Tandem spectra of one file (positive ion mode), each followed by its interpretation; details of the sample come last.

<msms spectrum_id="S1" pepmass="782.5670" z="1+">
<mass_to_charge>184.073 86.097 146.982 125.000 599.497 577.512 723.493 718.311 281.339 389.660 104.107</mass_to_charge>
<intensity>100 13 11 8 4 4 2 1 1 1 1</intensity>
<assignment>"" "C5H12N+" "C2H5NaO4P+" "" "" "" "" "" "" "" ""</assignment>
</msms>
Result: The ion is C42H82NNaO8P+. Likely class: Glycerophospholipids. Eluted at 7.3 min.

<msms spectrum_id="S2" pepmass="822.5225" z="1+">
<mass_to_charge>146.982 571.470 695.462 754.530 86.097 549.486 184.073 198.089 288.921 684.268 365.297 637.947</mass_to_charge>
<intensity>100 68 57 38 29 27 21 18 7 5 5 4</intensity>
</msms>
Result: No confident match or formula. Eluted at 12.3 min.

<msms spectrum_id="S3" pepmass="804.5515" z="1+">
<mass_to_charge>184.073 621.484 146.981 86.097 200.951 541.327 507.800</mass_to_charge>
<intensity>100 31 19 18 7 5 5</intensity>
<assignment>"C5H15NO4P+" "" "" "C5H12N+" "" "" ""</assignment>
</msms>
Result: [M+H]+ of PC 38:7, C46H78NO8P. Eluted at 11.6 min.

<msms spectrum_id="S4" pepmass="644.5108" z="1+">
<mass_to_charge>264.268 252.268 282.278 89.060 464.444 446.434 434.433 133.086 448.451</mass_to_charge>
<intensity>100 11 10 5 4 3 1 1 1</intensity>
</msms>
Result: Head-group and chain ions give hexosylceramide: HexCer 18:1;O2/12:0, C36H69NO8, [M+H]+. Eluted at 12.3 min.

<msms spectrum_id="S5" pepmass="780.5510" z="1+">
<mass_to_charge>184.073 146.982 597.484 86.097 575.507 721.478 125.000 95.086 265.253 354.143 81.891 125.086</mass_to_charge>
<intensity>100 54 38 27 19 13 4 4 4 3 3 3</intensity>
<assignment>"" "C2H5NaO4P+" "" "C5H12N+" "" "C39H71NaO8P+ (loss of C3H9N)" "" "" "" "" "" ""</assignment>
</msms>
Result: The ion is C42H80NNaO8P+. Likely class: Glycerophospholipids. Eluted at 7.3 min.

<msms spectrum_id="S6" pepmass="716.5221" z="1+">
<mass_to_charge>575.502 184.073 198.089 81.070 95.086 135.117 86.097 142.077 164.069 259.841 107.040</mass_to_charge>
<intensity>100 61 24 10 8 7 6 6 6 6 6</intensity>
<assignment>"" "C9H12O4+•" "C10H14O4+•" "C6H9+" "C7H11+" "C10H15+" "C5H12N+" "" "" "" ""</assignment>
</msms>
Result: The ion is best explained as C39H75NO8P+. Eluted at 11.7 min.

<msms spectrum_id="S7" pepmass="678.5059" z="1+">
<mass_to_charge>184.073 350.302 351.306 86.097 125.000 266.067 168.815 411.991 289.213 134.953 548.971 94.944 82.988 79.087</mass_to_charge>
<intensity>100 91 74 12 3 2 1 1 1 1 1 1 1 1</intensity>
<assignment>"C5H15NO4P+" "" "C26H39+" "C5H12N+" "" "" "" "" "" "" "" "" "" ""</assignment>
</msms>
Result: Fragments are those of a phosphatidylcholine. Mass fits PC 28:0, C36H72NO8P, as [M+H]+. Eluted at 6.9 min.

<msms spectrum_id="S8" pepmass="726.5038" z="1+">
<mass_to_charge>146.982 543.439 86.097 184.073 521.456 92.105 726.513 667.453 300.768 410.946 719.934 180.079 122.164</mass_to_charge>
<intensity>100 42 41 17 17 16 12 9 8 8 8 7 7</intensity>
<assignment>"C2H5NaO4P+" "C33H60NaO4+ (loss of C5H14NO4P)" "C5H12N+" "" "C31H62NaO4+" "" "C38H74NNaO8P+ (precursor)" "" "" "" "" "" ""</assignment>
</msms>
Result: [M+Na]+ of PC 30:1, C38H74NO8P. Eluted at 11.9 min.

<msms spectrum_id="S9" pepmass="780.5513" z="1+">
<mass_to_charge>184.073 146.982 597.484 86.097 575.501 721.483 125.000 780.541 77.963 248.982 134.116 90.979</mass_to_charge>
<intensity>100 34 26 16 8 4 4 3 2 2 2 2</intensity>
<assignment>"" "C2H5NaO4P+" "" "C5H12N+" "C35H68NaO4+" "" "" "" "" "" "" ""</assignment>
</msms>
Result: The ion is C42H80NNaO8P+. Likely class: Glycerophospholipids. Eluted at 8.2 min.

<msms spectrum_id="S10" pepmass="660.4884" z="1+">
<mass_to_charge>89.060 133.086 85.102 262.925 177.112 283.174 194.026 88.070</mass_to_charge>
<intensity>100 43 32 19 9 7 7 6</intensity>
<assignment>"C4H9O2+" "C6H13O3+" "C6H13+" "" "C8H17O4+" "" "" ""</assignment>
</msms>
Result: Likely formula C32H66O12 ([M+NH4]+, ion C32H70NO12+). Eluted at 8.7 min.
Candidates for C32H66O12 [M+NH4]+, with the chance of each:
- CCCCCCCCCCOCCOCCOCCOCCOCCOCCOCCOCCOCCOCCOCCO: 0.47
- none of these: 0.53

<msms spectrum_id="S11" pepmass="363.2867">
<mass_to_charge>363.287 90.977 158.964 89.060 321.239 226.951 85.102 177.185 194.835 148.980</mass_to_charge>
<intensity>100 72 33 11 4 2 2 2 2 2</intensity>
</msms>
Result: Not annotated. Eluted at 8.0 min.

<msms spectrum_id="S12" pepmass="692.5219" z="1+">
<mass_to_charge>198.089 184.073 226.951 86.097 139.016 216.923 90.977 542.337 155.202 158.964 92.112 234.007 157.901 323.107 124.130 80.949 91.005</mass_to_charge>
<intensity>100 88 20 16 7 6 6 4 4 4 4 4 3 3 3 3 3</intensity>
<assignment>"C6H17NO4P+" "C5H15NO4P+" "" "C5H12N+" "C3H8O4P+" "" "" "" "" "" "" "" "" "" "" "" ""</assignment>
</msms>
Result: Fragments are those of a phosphatidylcholine. Mass fits PC 29:0, C37H74NO8P, as [M+H]+. Eluted at 11.2 min.

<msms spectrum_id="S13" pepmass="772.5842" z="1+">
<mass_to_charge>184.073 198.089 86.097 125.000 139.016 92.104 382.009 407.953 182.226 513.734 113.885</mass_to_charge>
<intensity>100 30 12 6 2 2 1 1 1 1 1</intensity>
<assignment>"C5H15NO4P+" "C6H17NO4P+" "C5H12N+" "C2H6O4P+" "" "" "" "" "" "" ""</assignment>
</msms>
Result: The ion is C43H83NO8P+. Likely class: Glycerophospholipids. Eluted at 12.2 min.

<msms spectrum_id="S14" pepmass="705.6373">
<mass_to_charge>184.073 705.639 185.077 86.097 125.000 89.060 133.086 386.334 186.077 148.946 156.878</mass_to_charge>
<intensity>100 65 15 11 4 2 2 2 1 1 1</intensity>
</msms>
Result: Unassigned. Eluted at 7.9 min.

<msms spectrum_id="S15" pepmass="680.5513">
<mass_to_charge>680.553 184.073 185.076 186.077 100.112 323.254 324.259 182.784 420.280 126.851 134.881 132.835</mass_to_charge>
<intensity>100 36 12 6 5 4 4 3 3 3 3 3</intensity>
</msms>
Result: Unknown. Eluted at 11.4 min.

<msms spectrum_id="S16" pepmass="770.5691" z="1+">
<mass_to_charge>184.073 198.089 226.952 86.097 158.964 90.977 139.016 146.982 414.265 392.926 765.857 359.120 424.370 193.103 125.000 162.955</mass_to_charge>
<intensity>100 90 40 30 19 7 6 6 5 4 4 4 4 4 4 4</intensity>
<assignment>"C5H15NO4P+" "C6H17NO4P+" "" "C5H12N+" "" "" "C3H8O4P+" "" "C25H36NO4+" "" "" "" "" "C15H13+" "" ""</assignment>
</msms>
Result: Tentative composition C43H81NO8P+. Eluted at 12.1 min.

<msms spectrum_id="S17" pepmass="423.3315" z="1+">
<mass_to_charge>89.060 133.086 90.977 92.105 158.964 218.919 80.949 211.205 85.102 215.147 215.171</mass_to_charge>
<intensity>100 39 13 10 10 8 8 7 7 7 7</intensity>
<assignment>"C4H9O2+" "C6H13O3+" "" "" "" "" "" "" "C6H13+" "" ""</assignment>
</msms>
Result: The ion is C22H47O7+. Another ion of the same compound would help confirm this. Eluted at 11.2 min.

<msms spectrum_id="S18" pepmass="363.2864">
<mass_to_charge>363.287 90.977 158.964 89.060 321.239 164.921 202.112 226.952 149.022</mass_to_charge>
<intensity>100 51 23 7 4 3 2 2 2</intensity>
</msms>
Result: No confident match or formula. Eluted at 7.0 min.

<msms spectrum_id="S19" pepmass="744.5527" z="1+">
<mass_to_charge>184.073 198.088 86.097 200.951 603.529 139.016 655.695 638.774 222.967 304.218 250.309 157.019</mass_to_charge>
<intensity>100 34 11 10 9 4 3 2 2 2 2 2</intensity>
<assignment>"C5H15NO4P+" "" "C5H12N+" "" "" "" "" "" "" "" "" ""</assignment>
</msms>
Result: The ion is C41H79NO8P+. Eluted at 10.1 min.

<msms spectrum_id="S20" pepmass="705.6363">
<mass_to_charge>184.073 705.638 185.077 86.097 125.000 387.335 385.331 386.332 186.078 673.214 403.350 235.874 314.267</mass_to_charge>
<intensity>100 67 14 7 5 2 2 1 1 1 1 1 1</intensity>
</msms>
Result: No annotation. Eluted at 8.6 min.

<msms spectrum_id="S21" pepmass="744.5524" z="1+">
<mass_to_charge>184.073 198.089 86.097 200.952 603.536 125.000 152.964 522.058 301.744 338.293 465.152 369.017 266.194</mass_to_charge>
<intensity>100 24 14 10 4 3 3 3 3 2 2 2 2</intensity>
<assignment>"C5H15NO4P+" "C6H17NO4P+" "C5H12N+" "" "C39H71O4+ (loss of C2H8NO4P)" "" "" "" "" "" "" "" ""</assignment>
</msms>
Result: The ion is C41H79NO8P+. Eluted at 9.5 min.

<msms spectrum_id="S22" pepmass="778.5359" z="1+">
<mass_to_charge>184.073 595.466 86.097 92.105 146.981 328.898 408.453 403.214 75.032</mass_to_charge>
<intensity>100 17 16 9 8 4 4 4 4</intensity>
<assignment>"" "" "C5H12N+" "" "C2H5NaO4P+" "" "" "" ""</assignment>
</msms>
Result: The ion is C42H78NNaO8P+. Likely class: Glycerophospholipids. Eluted at 11.9 min.

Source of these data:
Organism: Homo sapiens
MS platform: Exactive (Thermo Scientific)
Sample metadata: material: hepatoma cells; extract: chloroform/methanol; treatment: untreated control; strain: HepG2
Study: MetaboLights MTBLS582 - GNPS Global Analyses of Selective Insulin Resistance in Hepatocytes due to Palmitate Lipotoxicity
Keywords: Homo sapiens
